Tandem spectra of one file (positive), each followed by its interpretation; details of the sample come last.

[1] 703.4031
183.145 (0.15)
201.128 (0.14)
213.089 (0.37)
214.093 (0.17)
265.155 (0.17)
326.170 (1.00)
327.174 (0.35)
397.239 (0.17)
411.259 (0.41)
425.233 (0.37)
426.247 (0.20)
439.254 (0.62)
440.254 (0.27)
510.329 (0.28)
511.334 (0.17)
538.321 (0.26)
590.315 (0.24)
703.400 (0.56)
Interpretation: Ion C35H55N6O9+, likely [M+H]+ of C35H54N6O9; structure open. Confidence 0.94. Elutes at 4.4 min.
Peaks:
- 201.128 = C14H17O+
- 213.089 = C10H9N6+
- 265.155 = C14H21N2O3+
- 326.170 = C15H24N3O5+
- 439.254 = C21H35N4O6+
- 440.254 = C25H34N3O4+
- 538.321 = C26H44N5O7+ (loss of C9H11NO2)
- 590.315 = C29H44N5O8+ (loss of C6H11NO)
- 703.400 = precursor

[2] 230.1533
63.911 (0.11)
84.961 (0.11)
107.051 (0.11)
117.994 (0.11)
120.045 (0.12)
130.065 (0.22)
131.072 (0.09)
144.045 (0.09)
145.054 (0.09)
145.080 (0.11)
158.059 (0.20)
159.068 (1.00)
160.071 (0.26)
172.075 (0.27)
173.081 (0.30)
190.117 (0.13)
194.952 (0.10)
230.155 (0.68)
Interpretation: Ion C15H20NO+, likely [M+H]+ of C15H19NO; structure open. Class: Quinolines and derivatives. Confidence 0.95. Elutes at 5.0 min.
Structure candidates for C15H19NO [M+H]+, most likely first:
- 0.11 2-hexyl-1H-quinolin-4-one, CCCCCCc1cc(=O)c2ccccc2[nH]1 (in silico)
- 0.06 2-(2,3-dimethylbutyl)quinoline-4-one, CC(C)C(C)Cc1cc(=O)c2ccccc2[nH]1
- 0.83 something else
Peaks:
- 120.045 = C7H6NO+ (loss of C8H14)
- 130.065 = C9H8N+ (loss of C6H12O)
- 144.045 = C9H6NO+ (loss of C6H14)
- 158.059 = C10H8NO+ (loss of C5H12)
- 159.068 = C10H9NO+•
- 172.075 = C11H10NO+ (loss of C4H10)
- 230.155 = precursor

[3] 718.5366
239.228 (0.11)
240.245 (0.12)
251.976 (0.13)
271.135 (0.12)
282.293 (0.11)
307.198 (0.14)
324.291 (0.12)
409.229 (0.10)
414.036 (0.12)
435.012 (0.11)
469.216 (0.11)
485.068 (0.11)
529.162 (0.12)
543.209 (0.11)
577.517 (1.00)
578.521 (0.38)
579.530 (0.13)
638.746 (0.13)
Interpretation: Fragments are those of a phosphatidylethanolamine. Mass fits PE 34:1, C39H76NO8P, as [M+H]+. Elutes at 6.5 min.
Peaks:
- 324.291 = C20H38NO2+
- 577.517 = C37H69O4+ (loss of C2H8NO4P)

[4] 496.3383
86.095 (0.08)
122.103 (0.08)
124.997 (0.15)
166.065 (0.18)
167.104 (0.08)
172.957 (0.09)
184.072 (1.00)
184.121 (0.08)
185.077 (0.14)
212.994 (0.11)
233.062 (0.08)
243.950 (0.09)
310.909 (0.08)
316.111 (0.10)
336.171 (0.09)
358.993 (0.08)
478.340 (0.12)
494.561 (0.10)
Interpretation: The ion is C24H51NO7P+. Class: Glycerophospholipids. Confidence 0.95. Elutes at 6.7 min.
Peaks:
- 86.095 = C5H12N+
- 166.065 = C12H8N+
- 184.072 = C5H15NO4P+

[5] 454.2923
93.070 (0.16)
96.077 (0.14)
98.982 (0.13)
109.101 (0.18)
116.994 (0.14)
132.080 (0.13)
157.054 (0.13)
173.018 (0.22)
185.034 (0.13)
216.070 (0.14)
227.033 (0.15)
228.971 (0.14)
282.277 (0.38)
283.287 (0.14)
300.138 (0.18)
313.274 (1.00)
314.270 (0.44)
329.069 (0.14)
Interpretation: Fragments are those of a lysophosphatidylethanolamine. Mass fits LPE 16:0, C21H44NO7P, as [M+H]+. Elutes at 6.8 min.
Peaks:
- 93.070 = C7H9+
- 109.101 = C8H13+
- 132.080 = C9H10N+
- 282.277 = C18H36NO+ (loss of C3H9O6P)
- 313.274 = C19H37O3+ (loss of C2H8NO4P)
- 314.270 = C18H36NO3+ (loss of C3H9O4P)

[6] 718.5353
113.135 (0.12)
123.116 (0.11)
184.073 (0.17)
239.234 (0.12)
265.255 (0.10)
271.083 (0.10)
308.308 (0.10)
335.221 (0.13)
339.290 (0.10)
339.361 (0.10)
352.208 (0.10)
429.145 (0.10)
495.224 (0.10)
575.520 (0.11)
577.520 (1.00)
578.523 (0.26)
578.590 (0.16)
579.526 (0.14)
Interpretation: The ion is C39H77NO8P+. Class: Glycerophospholipids. Confidence 0.93. Elutes at 7.0 min.
Peaks:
- 123.116 = C9H15+
- 184.073 = C5H15NO4P+
- 335.221 = C20H31O4+
- 339.290 = C21H39O3+
- 339.361 = C23H47O+
- 577.520 = C37H69O4+ (loss of C2H8NO4P)
- 578.590 = C38H76NO2+ (loss of CHO6P)

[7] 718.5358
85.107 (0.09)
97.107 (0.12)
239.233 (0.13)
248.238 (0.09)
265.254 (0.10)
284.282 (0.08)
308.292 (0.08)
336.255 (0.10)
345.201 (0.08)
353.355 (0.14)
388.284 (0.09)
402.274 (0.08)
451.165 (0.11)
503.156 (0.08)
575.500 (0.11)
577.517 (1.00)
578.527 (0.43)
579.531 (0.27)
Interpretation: The ion is C39H77NO8P+. Class: Glycerophospholipids. Confidence 0.99. Elutes at 7.0 min.
Peaks:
- 248.238 = C17H30N+
- 345.201 = C14H34O7P+
- 388.284 = C24H38NO3+
- 402.274 = C21H41NO4P+
- 575.500 = C37H67O4+ (loss of C2H10NO4P)
- 577.517 = C37H69O4+ (loss of C2H8NO4P)
- 578.527 = C33H73NO4P+ (loss of C6H4O4)
- 579.531 = C37H71O4+ (loss of C2H6NO4P)

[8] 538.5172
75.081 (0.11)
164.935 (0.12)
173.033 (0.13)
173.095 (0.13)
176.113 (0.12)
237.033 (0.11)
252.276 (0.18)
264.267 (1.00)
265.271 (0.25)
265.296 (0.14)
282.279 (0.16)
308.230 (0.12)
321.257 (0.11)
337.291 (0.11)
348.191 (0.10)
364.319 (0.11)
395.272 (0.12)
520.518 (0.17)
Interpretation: ceramide; Cer 18:1;O2/16:0; C34H67NO3; [M+H]+. Elutes at 7.8 min.
Peaks:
- 75.081 = C4H11O+
- 264.267 = C18H34N+
- 282.279 = C18H36NO+

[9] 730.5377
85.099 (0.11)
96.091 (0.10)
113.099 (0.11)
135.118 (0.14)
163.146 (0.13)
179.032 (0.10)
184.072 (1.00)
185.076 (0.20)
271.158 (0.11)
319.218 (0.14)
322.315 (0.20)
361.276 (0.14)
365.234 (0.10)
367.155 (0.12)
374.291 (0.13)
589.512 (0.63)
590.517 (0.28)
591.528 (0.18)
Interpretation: The ion is C40H77NO8P+. Confidence 0.90. Elutes at 8.3 min.
Peaks:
- 179.032 = C9H7O4+
- 184.072 = C5H15NO4P+
- 271.158 = C17H21NO2+•
- 374.291 = C20H40NO5+

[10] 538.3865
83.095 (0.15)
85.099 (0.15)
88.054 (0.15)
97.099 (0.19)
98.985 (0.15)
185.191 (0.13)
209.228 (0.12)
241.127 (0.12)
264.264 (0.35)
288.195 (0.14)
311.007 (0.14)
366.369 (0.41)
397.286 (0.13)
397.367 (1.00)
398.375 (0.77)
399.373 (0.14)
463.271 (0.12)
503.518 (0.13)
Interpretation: LPE 22:0, C27H56NO7P, [M+H]+; lysophosphatidylethanolamine by its class-specific fragments. Branching and the place of the chain on the backbone are not determined. Elutes at 9.0 min.
Peaks:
- 98.985 = H4O4P+
- 185.191 = C12H25O+
- 288.195 = C18H26NO2+
- 397.367 = C25H49O3+ (loss of C2H8NO4P)

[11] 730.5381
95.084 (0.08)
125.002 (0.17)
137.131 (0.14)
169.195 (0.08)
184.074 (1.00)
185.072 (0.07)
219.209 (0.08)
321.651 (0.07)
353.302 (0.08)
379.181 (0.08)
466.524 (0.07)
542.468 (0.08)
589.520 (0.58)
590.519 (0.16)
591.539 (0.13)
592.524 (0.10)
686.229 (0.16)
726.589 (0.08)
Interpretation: The ion is C40H77NO8P+. Confidence 0.96. Elutes at 9.9 min.
Peaks:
- 95.084 = C7H11+
- 169.195 = C12H25+
- 219.209 = C16H27+
- 353.302 = C22H41O3+
- 542.468 = C32H65NO3P+ (loss of C8H12O5)
- 589.520 = C38H69O4+ (loss of C2H8NO4P)

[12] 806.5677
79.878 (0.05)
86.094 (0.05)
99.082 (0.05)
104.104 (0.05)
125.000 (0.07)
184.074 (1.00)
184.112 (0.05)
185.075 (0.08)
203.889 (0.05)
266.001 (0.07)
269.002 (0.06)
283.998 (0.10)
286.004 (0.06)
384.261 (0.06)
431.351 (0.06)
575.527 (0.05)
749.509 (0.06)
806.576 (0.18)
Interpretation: [M+H]+ of PC 38:6, C46H80NO8P (rule-based lipid annotation). Elutes at 9.9 min.
Peaks:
- 125.000 = C2H6O4P+
- 184.112 = C13H14N+
- 431.351 = C28H47O3+
- 749.509 = C43H74O8P+ (loss of C3H7N)
- 806.576 = precursor

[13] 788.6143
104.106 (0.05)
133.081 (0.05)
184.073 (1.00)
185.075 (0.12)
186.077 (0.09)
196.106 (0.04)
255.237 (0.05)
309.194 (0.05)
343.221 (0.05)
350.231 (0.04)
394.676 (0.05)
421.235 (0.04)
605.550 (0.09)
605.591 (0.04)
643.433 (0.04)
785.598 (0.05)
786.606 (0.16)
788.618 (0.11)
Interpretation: [M+H]+ of PC 36:1, C44H86NO8P (rule-based lipid annotation). Sum composition; the individual chains are not resolved. Elutes at 10.2 min.
Peaks:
- 104.106 = C5H14NO+
- 184.073 = C5H15NO4P+
- 350.231 = C20H32NO4+
- 605.550 = C39H73O4+ (loss of C5H14NO4P)
- 788.618 = precursor

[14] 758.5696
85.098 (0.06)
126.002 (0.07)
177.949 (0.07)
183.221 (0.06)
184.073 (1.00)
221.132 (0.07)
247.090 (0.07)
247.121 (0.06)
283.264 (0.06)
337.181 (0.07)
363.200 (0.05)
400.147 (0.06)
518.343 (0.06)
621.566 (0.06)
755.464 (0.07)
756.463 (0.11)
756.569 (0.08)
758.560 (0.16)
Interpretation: [M+H]+ of PC 34:2, C42H80NO8P. Confidence 1.00. Elutes at 10.5 min.
Peaks:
- 184.073 = C5H15NO4P+
- 221.132 = C17H17+
- 283.264 = C18H35O2+
- 758.560 = precursor

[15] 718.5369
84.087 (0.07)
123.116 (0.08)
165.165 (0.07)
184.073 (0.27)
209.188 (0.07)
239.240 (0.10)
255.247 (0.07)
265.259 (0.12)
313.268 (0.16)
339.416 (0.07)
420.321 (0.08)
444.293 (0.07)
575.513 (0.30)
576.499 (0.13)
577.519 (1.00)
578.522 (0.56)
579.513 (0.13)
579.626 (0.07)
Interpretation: The ion is C39H77NO8P+. Confidence 0.98. Elutes at 10.7 min.
Peaks:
- 123.116 = C9H15+
- 184.073 = C5H15NO4P+
- 420.321 = C22H47NO4P+
- 575.513 = C34H72O4P+ (loss of C5H5NO4)
- 576.499 = C36H66NO4+ (loss of C3H11O4P)
- 577.519 = C37H69O4+ (loss of C2H8NO4P)
- 578.522 = C33H73NO4P+ (loss of C6H4O4)

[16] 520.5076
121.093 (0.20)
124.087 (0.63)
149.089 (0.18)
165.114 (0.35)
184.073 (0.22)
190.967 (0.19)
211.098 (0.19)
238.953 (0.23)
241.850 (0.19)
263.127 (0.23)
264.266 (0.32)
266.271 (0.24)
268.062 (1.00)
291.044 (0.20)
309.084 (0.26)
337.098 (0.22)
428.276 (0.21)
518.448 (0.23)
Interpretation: Cer 18:1;O2/16:0, C34H67NO3, [M+H-H2O]+; ceramide by its class-specific fragments. Elutes at 13.2 min.
Peaks:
- 165.114 = C10H15NO+•
- 264.266 = C18H34N+

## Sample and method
Organism or sample type: Pseudomonas aeruginosa
MS platform: maXis
Treatment: no bicarbonate (control)
Strain: PACF09
Title: Bicarbonate and Pseudomonas 3D
Keywords: 3D Microbial culture
MassIVE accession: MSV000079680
